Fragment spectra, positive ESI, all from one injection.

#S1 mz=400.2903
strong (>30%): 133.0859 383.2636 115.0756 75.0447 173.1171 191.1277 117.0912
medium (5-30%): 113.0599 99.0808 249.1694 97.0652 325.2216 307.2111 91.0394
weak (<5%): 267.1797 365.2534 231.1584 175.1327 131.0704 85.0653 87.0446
C18H42NO8+; most likely C18H38O8 as [M+NH4]+. No structure assigned. Confidence 0.90. RT = 4.1 min.
Peak assignments: m/z 75.0447 C3H7O2+ | m/z 91.0394 C3H7O3+ | m/z 97.0652 C6H9O+ | m/z 99.0808 C6H11O+ | m/z 113.0599 C6H9O2+ | m/z 115.0756 C6H11O2+ | m/z 117.0912 C6H13O2+ | m/z 133.0859 C6H13O3+ | m/z 173.1171 C9H17O3+ | m/z 191.1277 C9H19O4+ | m/z 267.1797 C12H27O6+ (loss of C6H15NO2) | m/z 307.2111 C15H31O6+ (loss of C3H11NO2) | m/z 325.2216 C15H33O7+ (loss of C3H9NO) | m/z 383.2636 C18H39O8+ (loss of NH3)

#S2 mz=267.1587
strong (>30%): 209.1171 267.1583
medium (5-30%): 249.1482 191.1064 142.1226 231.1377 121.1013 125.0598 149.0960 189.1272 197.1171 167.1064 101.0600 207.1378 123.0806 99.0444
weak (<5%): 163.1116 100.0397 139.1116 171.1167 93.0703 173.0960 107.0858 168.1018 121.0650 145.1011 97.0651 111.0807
The ion is C15H23O4+. Confidence 1.00. RT = 4.1 min.
Peak assignments: m/z 99.0444 C5H7O2+ (loss of C10H16O2) | m/z 101.0600 C5H9O2+ (loss of C10H14O2) | m/z 121.1013 C9H13+ (loss of C6H10O4) | m/z 123.0806 C8H11O+ (loss of C7H12O3) | m/z 125.0598 C7H9O2+ (loss of C8H14O2) | m/z 139.1116 C9H15O+ (loss of C6H8O3) | m/z 149.0960 C10H13O+ (loss of C5H10O3) | m/z 163.1116 C11H15O+ (loss of C4H8O3) | m/z 167.1064 C10H15O2+ (loss of C5H8O2) | m/z 171.1167 C13H15+ (loss of C2H8O4) | m/z 189.1272 C13H17O+ (loss of C2H6O3) | m/z 191.1064 C12H15O2+ (loss of C3H8O2) | m/z 197.1171 C11H17O3+ (loss of C4H6O) | m/z 207.1378 C13H19O2+ (loss of C2H4O2) | m/z 209.1171 C12H17O3+ (loss of C3H6O) | m/z 231.1377 C15H19O2+ (loss of 2 H2O) | m/z 249.1482 C15H21O3+ (loss of H2O) | m/z 267.1583 C15H23O4+ (precursor)

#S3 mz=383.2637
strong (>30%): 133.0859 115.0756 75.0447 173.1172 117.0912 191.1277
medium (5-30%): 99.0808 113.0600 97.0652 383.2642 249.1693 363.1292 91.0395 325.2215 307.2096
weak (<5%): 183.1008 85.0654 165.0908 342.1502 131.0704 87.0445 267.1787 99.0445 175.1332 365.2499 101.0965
C18H39O8+; most likely C18H38O8 as [M+H]+. No structure assigned. Class: Organooxygen compounds. Confidence 0.94. RT = 4.1 min.
Peak assignments: m/z 75.0447 C3H7O2+ | m/z 85.0654 C5H9O+ | m/z 91.0395 C3H7O3+ | m/z 97.0652 C6H9O+ | m/z 99.0808 C6H11O+ | m/z 113.0600 C6H9O2+ | m/z 115.0756 C6H11O2+ | m/z 117.0912 C6H13O2+ | m/z 133.0859 C6H13O3+ | m/z 173.1172 C9H17O3+ | m/z 183.1008 C10H15O3+ | m/z 191.1277 C9H19O4+ (loss of C9H20O4) | m/z 249.1693 C12H25O5+ (loss of C6H14O3) | m/z 307.2096 C15H31O6+ (loss of C3H8O2) | m/z 325.2215 C15H33O7+ (loss of C3H6O) | m/z 383.2642 C18H39O8+ (precursor)

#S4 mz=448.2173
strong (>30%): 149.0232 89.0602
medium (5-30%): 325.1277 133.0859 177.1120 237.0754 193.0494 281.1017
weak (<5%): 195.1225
C20H34NO10+; most likely C20H30O10 as [M+NH4]+. No structure assigned. Class: Benzene and substituted derivatives. Confidence 0.99. RT = 4.1 min.
Peak assignments: m/z 89.0602 C4H9O2+ | m/z 133.0859 C6H13O3+ | m/z 149.0232 C8H5O3+ | m/z 177.1120 C8H17O4+ | m/z 193.0494 C10H9O4+ | m/z 237.0754 C12H13O5+
Structure candidates for C20H30O10 [M+NH4]+, most likely first: 0.43 O=C(OCCOCCOCCO)c1ccccc1C(=O)OCCOCCOCCO | 0.06 O=C(OCCOCCOCCO)c1ccc(C(=O)OCCOCCOCCO)cc1 | 0.05 O=C(OCCOCCO)c1ccccc1C(=O)OCCOCCOCCOCCO (in silico) | 0.46 none of these

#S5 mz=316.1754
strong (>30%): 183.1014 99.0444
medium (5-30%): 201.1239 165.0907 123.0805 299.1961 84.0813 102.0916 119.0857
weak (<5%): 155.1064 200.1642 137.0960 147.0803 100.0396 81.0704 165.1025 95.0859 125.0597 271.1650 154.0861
C15H26NO6+; most likely C15H22O6 as [M+NH4]+. No structure assigned. Confidence 0.95. RT = 4.1 min.
Peak assignments: m/z 99.0444 C5H7O2+ | m/z 119.0857 C9H11+ (loss of C6H15NO6) | m/z 123.0805 C8H11O+ (loss of C7H15NO5) | m/z 155.1064 C9H15O2+ (loss of C6H11NO4) | m/z 165.0907 C10H13O2+ (loss of C5H13NO4) | m/z 183.1014 C10H15O3+ (loss of C5H11NO3)

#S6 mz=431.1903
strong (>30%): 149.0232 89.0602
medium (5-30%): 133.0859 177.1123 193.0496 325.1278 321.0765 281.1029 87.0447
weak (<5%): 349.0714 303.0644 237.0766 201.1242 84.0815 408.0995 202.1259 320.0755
C20H31O10+; most likely C20H30O10 as [M+H]+. No structure assigned. Class: Benzene and substituted derivatives. Confidence 0.99. RT = 4.1 min.
Peak assignments: m/z 87.0447 C4H7O2+ | m/z 89.0602 C4H9O2+ | m/z 133.0859 C6H13O3+ | m/z 149.0232 C8H5O3+ | m/z 177.1123 C8H17O4+ | m/z 193.0496 C10H9O4+ | m/z 237.0766 C12H13O5+ (loss of C8H18O5) | m/z 281.1029 C14H17O6+ (loss of C6H14O4) | m/z 325.1278 C16H21O7+ (loss of C4H10O3)
Structure candidates for C20H30O10 [M+H]+, most likely first: 0.45 O=C(OCCOCCOCCO)c1ccccc1C(=O)OCCOCCOCCO | 0.05 O=C(OCCOCCO)c1ccccc1C(=O)OCCOCCOCCOCCO (in silico) | 0.50 none of these

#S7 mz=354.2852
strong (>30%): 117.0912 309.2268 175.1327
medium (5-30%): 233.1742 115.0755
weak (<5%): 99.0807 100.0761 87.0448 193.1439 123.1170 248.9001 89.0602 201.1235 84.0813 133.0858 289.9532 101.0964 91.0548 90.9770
C17H40NO6+; most likely C17H36O6 as [M+NH4]+. No structure assigned. Class: Organooxygen compounds. Confidence 0.97. RT = 4.2 min.
Peak assignments: m/z 87.0448 C4H7O2+ | m/z 99.0807 C6H11O+ | m/z 115.0755 C6H11O2+ | m/z 117.0912 C6H13O2+ | m/z 175.1327 C9H19O3+ (loss of C8H21NO3) | m/z 309.2268 C15H33O6+ (loss of C2H7N)
Structure candidates for C17H36O6 [M+NH4]+, most likely first: 0.43 CCOCC(C)OCC(C)OCC(C)OCC(C)OCC(C)O | 0.11 CCOC(C)COC(C)COC(C)COC(C)COC(C)CO | 0.03 CCOCCCOCCCOCCCOCCCOCCCO (in silico) | 0.43 none of these

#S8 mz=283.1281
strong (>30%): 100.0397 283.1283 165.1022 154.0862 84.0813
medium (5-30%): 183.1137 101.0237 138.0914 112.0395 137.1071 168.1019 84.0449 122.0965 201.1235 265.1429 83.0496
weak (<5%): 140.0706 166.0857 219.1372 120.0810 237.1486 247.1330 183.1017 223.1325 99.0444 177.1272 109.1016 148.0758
The ion is C13H19N2O5+. Confidence 0.97. RT = 4.2 min.
Peak assignments: m/z 83.0496 C5H7O+ | m/z 84.0449 C4H6NO+ (loss of C9H13NO4) | m/z 84.0813 C5H10N+ (loss of C8H9NO5) | m/z 100.0397 C4H6NO2+ (loss of C9H13NO3) | m/z 101.0237 C4H5O3+ (loss of C9H14N2O2) | m/z 112.0395 C5H6NO2+ (loss of C8H13NO3) | m/z 122.0965 C8H12N+ (loss of C5H7NO5) | m/z 137.1071 C8H13N2+ (loss of C5H6O5) | m/z 138.0914 C8H12NO+ (loss of C5H7NO4) | m/z 140.0706 C7H10NO2+ (loss of C6H9NO3) | m/z 154.0862 C8H12NO2+ (loss of C5H7NO3) | m/z 165.1022 C9H13N2O+ (loss of C4H6O4) | m/z 166.0857 C9H12NO2+ (loss of C4H7NO3) | m/z 168.1019 C9H14NO2+ (loss of C4H5NO3) | m/z 183.1137 C9H15N2O2+ (loss of C4H4O3) | m/z 201.1235 C9H17N2O3+ (loss of C4H2O2) | m/z 283.1283 C13H19N2O5+ (precursor)

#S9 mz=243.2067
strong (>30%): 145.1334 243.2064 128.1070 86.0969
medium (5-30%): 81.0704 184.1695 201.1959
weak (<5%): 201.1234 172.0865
C13H27N2O2+; most likely C13H26N2O2 as [M+H]+. No structure assigned. Class: Carboximidic acids and derivatives. Confidence 0.99. RT = 4.2 min.
Peak assignments: m/z 81.0704 C6H9+ (loss of C7H18N2O2) | m/z 86.0969 C5H12N+ (loss of C8H15NO2) | m/z 128.1070 C7H14NO+ (loss of C6H13NO) | m/z 145.1334 C7H17N2O+ (loss of C6H10O) | m/z 184.1695 C11H22NO+ (loss of C2H5NO) | m/z 201.1959 C11H25N2O+ (loss of C2H2O) | m/z 243.2064 C13H27N2O2+ (precursor)
Structure candidates for C13H26N2O2 [M+H]+, most likely first: 0.30 N1-acetyl-N7-n-hexanoyl cadaverine, CCCCCC(=O)NCCCCCNC(C)=O | 0.14 N1-acetyl-N7-4''-methyl-pentoyl cadaverine, CC(=O)NCCCCCNC(=O)CCC(C)C | 0.56 none of these

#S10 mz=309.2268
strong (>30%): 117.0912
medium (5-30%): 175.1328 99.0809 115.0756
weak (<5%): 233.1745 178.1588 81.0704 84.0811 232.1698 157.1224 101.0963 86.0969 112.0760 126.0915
C15H33O6+; most likely C15H32O6 as [M+H]+. No structure assigned. Class: Organooxygen compounds. Confidence 0.97. RT = 4.2 min.
Peak assignments: m/z 99.0809 C6H11O+ | m/z 115.0756 C6H11O2+ (loss of C9H22O4) | m/z 117.0912 C6H13O2+ (loss of C9H20O4) | m/z 175.1328 C9H19O3+ (loss of C6H14O3)
Structure candidates for C15H32O6 [M+H]+, most likely first: 0.20 PPG (5), CC(O)COC(C)COC(C)COC(C)COC(C)CO | 0.10 OCCCOCCCOCCCOCCCOCCCO | 0.08 CC(O)COCC(C)OC(C)COCC(C)OC(C)CO | 0.05 CC(O)COC(C)COCC(C)OCC(C)OCC(C)O | 0.03 CC(O)COCC(C)OCC(C)OCC(C)OCC(C)O (in silico) | 0.54 none of these

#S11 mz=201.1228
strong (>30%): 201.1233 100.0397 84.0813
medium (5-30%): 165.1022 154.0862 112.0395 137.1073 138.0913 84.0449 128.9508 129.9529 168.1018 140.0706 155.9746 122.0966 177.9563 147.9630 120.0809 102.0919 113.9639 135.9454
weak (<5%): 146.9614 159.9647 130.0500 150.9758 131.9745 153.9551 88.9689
The ion is C9H17N2O3+. Confidence 0.99. RT = 4.4 min.
Peak assignments: m/z 84.0449 C4H6NO+ (loss of C5H11NO2) | m/z 84.0813 C5H10N+ (loss of C4H7NO3) | m/z 100.0397 C4H6NO2+ (loss of C5H11NO) | m/z 102.0919 C5H12NO+ (loss of C4H5NO2) | m/z 112.0395 C5H6NO2+ (loss of C4H11NO) | m/z 120.0809 C8H10N+ (loss of CH7NO3) | m/z 122.0966 C8H12N+ (loss of CH5NO3) | m/z 130.0500 C5H8NO3+ (loss of C4H9N) | m/z 137.1073 C8H13N2+ (loss of CH2O2 + H2O) | m/z 138.0913 C8H12NO+ (loss of CH5NO2) | m/z 140.0706 C7H10NO2+ (loss of C2H7NO) | m/z 154.0862 C8H12NO2+ (loss of CH5NO) | m/z 165.1022 C9H13N2O+ (loss of 2 H2O) | m/z 201.1233 C9H17N2O3+ (precursor)
Structure candidates for C9H16N2O3 [M+H]+, most likely first: 0.40 1-[5-(hydroxyamino)pentyl]pyrrolidine-2,5-dione, O=C1CCC(=O)N1CCCCCNO | 0.60 none of these

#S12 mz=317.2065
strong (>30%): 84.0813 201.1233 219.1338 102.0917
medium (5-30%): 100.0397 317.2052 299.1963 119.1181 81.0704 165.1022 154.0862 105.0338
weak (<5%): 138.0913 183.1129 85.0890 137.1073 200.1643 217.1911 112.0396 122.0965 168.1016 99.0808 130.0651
C15H29N2O5+; most likely C15H28N2O5 as [M+H]+. No structure assigned. Class: Fatty Acyls. Confidence 0.97. RT = 4.4 min.
Peak assignments: m/z 81.0704 C6H9+ | m/z 84.0813 C5H10N+ | m/z 100.0397 C4H6NO2+ | m/z 102.0917 C5H12NO+ | m/z 105.0338 C7H5O+ | m/z 119.1181 C5H15N2O+ (loss of C10H14O4) | m/z 137.1073 C8H13N2+ (loss of C7H16O5) | m/z 138.0913 C8H12NO+ (loss of C7H17NO4) | m/z 154.0862 C8H12NO2+ (loss of C7H17NO3) | m/z 165.1022 C9H13N2O+ (loss of C6H16O4) | m/z 183.1129 C9H15N2O2+ (loss of C6H14O3) | m/z 201.1233 C9H17N2O3+ (loss of C6H12O2) | m/z 219.1338 C9H19N2O4+ (loss of C6H10O) | m/z 299.1963 C15H27N2O4+ (loss of H2O) | m/z 317.2052 C15H29N2O5+ (precursor)

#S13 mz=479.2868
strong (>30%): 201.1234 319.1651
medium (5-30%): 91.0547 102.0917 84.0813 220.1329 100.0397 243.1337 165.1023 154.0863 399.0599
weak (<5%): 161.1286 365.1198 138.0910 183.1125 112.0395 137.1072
C24H39N4O6+; most likely C24H38N4O6 as [M+H]+. No structure assigned. Class: Benzene and substituted derivatives. Confidence 0.99. RT = 4.4 min.
Peak assignments: m/z 84.0813 C5H10N+ | m/z 91.0547 C7H7+ | m/z 100.0397 C4H6NO2+ | m/z 102.0917 C5H12NO+ | m/z 154.0863 C8H12NO2+ | m/z 161.1286 C7H17N2O2+ | m/z 165.1023 C9H13N2O+ | m/z 201.1234 C9H17N2O3+ | m/z 220.1329 C13H18NO2+ | m/z 243.1337 C11H19N2O4+
Structure candidates for C24H38N4O6 [M+H]+, most likely first: 0.17 Terragine D, CC(=O)NCCCCCN(O)C(=O)CCC(=O)NCCCCCN(O)C(=O)Cc1ccccc1 | 0.05 CC(=O)N(O)CCCCCNC(=O)CCC(=O)N(O)CCCCCNC(=O)Cc1ccccc1 (in silico) | 0.78 none of these

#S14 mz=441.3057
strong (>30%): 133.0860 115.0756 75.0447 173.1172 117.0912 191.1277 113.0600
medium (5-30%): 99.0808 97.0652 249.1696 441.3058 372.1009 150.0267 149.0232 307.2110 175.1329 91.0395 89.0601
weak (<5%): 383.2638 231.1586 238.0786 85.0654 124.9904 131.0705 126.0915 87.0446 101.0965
C21H45O9+; most likely C21H44O9 as [M+H]+. No structure assigned. Class: Organooxygen compounds. Confidence 0.98. RT = 4.4 min.
Peak assignments: m/z 75.0447 C3H7O2+ | m/z 89.0601 C4H9O2+ | m/z 91.0395 C3H7O3+ | m/z 97.0652 C6H9O+ | m/z 99.0808 C6H11O+ | m/z 113.0600 C6H9O2+ | m/z 115.0756 C6H11O2+ | m/z 117.0912 C6H13O2+ | m/z 133.0860 C6H13O3+ | m/z 149.0232 C8H5O3+ | m/z 173.1172 C9H17O3+ | m/z 175.1329 C9H19O3+ | m/z 191.1277 C9H19O4+ | m/z 231.1586 C12H23O4+ | m/z 249.1696 C12H25O5+ (loss of C9H20O4) | m/z 307.2110 C15H31O6+ (loss of C6H14O3) | m/z 383.2638 C18H39O8+ (loss of C3H6O) | m/z 441.3058 C21H45O9+ (precursor)

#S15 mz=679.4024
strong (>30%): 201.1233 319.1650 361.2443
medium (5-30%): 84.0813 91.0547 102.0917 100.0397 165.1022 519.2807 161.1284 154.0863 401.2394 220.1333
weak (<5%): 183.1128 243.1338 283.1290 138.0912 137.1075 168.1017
C33H55N6O9+; most likely C33H54N6O9 as [M+H]+. No structure assigned. Class: Benzene and substituted derivatives. Confidence 0.93. RT = 4.5 min.
Peak assignments: m/z 84.0813 C5H10N+ | m/z 91.0547 C7H7+ | m/z 100.0397 C4H6NO2+ | m/z 102.0917 C5H12NO+ | m/z 154.0863 C8H12NO2+ | m/z 161.1284 C7H17N2O2+ | m/z 165.1022 C9H13N2O+ | m/z 183.1128 C9H15N2O2+ | m/z 201.1233 C9H17N2O3+ | m/z 220.1333 C13H18NO2+ | m/z 361.2443 C16H33N4O5+
Structure candidates for C33H54N6O9 [M+H]+, most likely first: 0.23 CC(=O)N(O)CCCCCNC(=O)CCC(=O)N(O)CCCCCNC(=O)CCC(=O)N(O)CCCCCNC(=O)Cc1ccccc1 | 0.03 CC(=O)NCCCCCN(O)C(=O)CCC(=O)NCCCCCN(O)C(=O)CCC(=O)NCCCCCN(O)C(=O)Cc1ccccc1 (in silico) | 0.74 none of these

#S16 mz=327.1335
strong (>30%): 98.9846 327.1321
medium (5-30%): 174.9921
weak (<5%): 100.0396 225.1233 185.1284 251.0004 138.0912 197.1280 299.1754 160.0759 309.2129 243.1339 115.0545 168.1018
The ion is C16H20N2NaO4+. This ion alone may not settle the call. Confidence 0.91. RT = 4.5 min.
Peak assignments: m/z 100.0396 C4H6NO2+ | m/z 327.1321 C16H20N2NaO4+ (precursor)

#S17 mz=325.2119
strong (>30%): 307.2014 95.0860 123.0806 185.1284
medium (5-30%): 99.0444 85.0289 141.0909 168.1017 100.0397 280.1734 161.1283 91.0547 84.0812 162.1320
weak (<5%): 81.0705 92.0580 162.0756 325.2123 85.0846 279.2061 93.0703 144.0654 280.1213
C17H29N2O4+; most likely C17H28N2O4 as [M+H]+. No structure assigned. Confidence 0.74. RT = 4.5 min.
Peak assignments: m/z 81.0705 C6H9+ | m/z 84.0812 C5H10N+ | m/z 85.0289 C4H5O2+ | m/z 91.0547 C7H7+ | m/z 95.0860 C7H11+ | m/z 99.0444 C5H7O2+ | m/z 100.0397 C4H6NO2+ | m/z 123.0806 C8H11O+ | m/z 141.0909 C8H13O2+ (loss of C9H16N2O2) | m/z 161.1283 C7H17N2O2+ (loss of C10H12O2) | m/z 168.1017 C9H14NO2+ (loss of C8H15NO2) | m/z 185.1284 C9H17N2O2+ (loss of C8H12O2) | m/z 307.2014 C17H27N2O3+ (loss of H2O) | m/z 325.2123 C17H29N2O4+ (precursor)

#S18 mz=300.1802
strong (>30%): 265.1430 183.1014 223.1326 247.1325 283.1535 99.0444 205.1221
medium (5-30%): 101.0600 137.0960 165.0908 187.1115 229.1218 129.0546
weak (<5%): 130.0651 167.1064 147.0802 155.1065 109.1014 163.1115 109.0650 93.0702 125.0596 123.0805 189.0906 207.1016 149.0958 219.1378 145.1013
C15H26NO5+; most likely C15H22O5 as [M+NH4]+. No structure assigned. Confidence 0.99. RT = 4.5 min.
Peak assignments: m/z 99.0444 C5H7O2+ | m/z 101.0600 C5H9O2+ (loss of C10H17NO3) | m/z 129.0546 C6H9O3+ (loss of C9H17NO2) | m/z 137.0960 C9H13O+ (loss of C6H13NO4) | m/z 165.0908 C10H13O2+ (loss of C5H13NO3) | m/z 167.1064 C10H15O2+ (loss of C5H11NO3) | m/z 183.1014 C10H15O3+ (loss of C5H11NO2) | m/z 187.1115 C13H15O+ (loss of C2H11NO4) | m/z 205.1221 C13H17O2+ (loss of C2H9NO3) | m/z 223.1326 C13H19O3+ (loss of C2H7NO2) | m/z 229.1218 C15H17O2+ (loss of H9NO3) | m/z 247.1325 C15H19O3+ (loss of 2 H2O + NH3) | m/z 265.1430 C15H21O4+ (loss of H2O + NH3) | m/z 283.1535 C15H23O5+ (loss of NH3)
Structure candidates for C15H22O5 [M+NH4]+, most likely first: 0.13 2,5,8,11,14-Pentadecanepentone, CC(=O)CCC(=O)CCC(=O)CCC(=O)CCC(C)=O | 0.87 none of these

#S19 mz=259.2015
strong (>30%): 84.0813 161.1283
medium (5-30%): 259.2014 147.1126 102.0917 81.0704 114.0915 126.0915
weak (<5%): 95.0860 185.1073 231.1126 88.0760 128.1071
C13H27N2O3+; most likely C13H26N2O3 as [M+H]+. No structure assigned. Class: Fatty Acyls. Confidence 0.96. RT = 4.6 min.
Peak assignments: m/z 81.0704 C6H9+ (loss of C7H18N2O3) | m/z 84.0813 C5H10N+ (loss of C8H17NO3) | m/z 102.0917 C5H12NO+ (loss of C8H15NO2) | m/z 114.0915 C6H12NO+ (loss of C7H15NO2) | m/z 126.0915 C7H12NO+ (loss of C6H15NO2) | m/z 147.1126 C6H15N2O2+ (loss of C7H12O) | m/z 161.1283 C7H17N2O2+ (loss of C6H10O) | m/z 259.2014 C13H27N2O3+ (precursor)

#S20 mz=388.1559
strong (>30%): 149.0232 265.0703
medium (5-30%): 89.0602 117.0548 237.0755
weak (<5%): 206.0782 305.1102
C17H26NO9+; most likely C17H22O9 as [M+NH4]+. No structure assigned. Class: Benzene and substituted derivatives. Confidence 0.98. RT = 4.6 min.
Peak assignments: m/z 89.0602 C4H9O2+ | m/z 117.0548 C5H9O3+ | m/z 149.0232 C8H5O3+ | m/z 237.0755 C12H13O5+ (loss of C5H13NO4)

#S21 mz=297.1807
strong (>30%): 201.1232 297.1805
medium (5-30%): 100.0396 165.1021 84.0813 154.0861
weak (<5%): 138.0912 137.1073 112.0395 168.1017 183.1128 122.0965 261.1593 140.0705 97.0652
The ion is C15H25N2O4+. Confidence 0.95. RT = 4.6 min.
Peak assignments: m/z 84.0813 C5H10N+ | m/z 100.0396 C4H6NO2+ (loss of C11H19NO2) | m/z 112.0395 C5H6NO2+ (loss of C10H19NO2) | m/z 137.1073 C8H13N2+ (loss of C7H12O4) | m/z 138.0912 C8H12NO+ (loss of C7H13NO3) | m/z 154.0861 C8H12NO2+ (loss of C7H13NO2) | m/z 165.1021 C9H13N2O+ (loss of C6H12O3) | m/z 201.1232 C9H17N2O3+ (loss of C6H8O) | m/z 297.1805 C15H25N2O4+ (precursor)

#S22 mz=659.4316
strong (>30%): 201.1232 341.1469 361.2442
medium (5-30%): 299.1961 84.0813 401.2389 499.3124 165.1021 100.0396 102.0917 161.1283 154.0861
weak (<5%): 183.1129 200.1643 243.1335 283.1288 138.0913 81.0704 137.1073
C31H59N6O9+; most likely C31H58N6O9 as [M+H]+. No structure assigned. Class: Fatty Acyls. Confidence 0.99. RT = 4.6 min.
Peak assignments: m/z 84.0813 C5H10N+ | m/z 100.0396 C4H6NO2+ | m/z 102.0917 C5H12NO+ | m/z 154.0861 C8H12NO2+ | m/z 161.1283 C7H17N2O2+ | m/z 165.1021 C9H13N2O+ | m/z 183.1129 C9H15N2O2+ | m/z 200.1643 C11H22NO2+ | m/z 201.1232 C9H17N2O3+ | m/z 361.2442 C16H33N4O5+

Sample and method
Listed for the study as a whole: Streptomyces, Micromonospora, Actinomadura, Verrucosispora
Mass spectrometer: Q Exactive
Preparation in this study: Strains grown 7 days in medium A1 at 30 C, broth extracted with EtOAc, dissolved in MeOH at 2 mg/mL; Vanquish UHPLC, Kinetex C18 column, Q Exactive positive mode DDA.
Material: bacterial culture crude extract
Strain: PTE-009
Extract: ethyl acetate
Medium: medium A1
Method: Q Exactive, C18, positive mode
Time: 7 days
Data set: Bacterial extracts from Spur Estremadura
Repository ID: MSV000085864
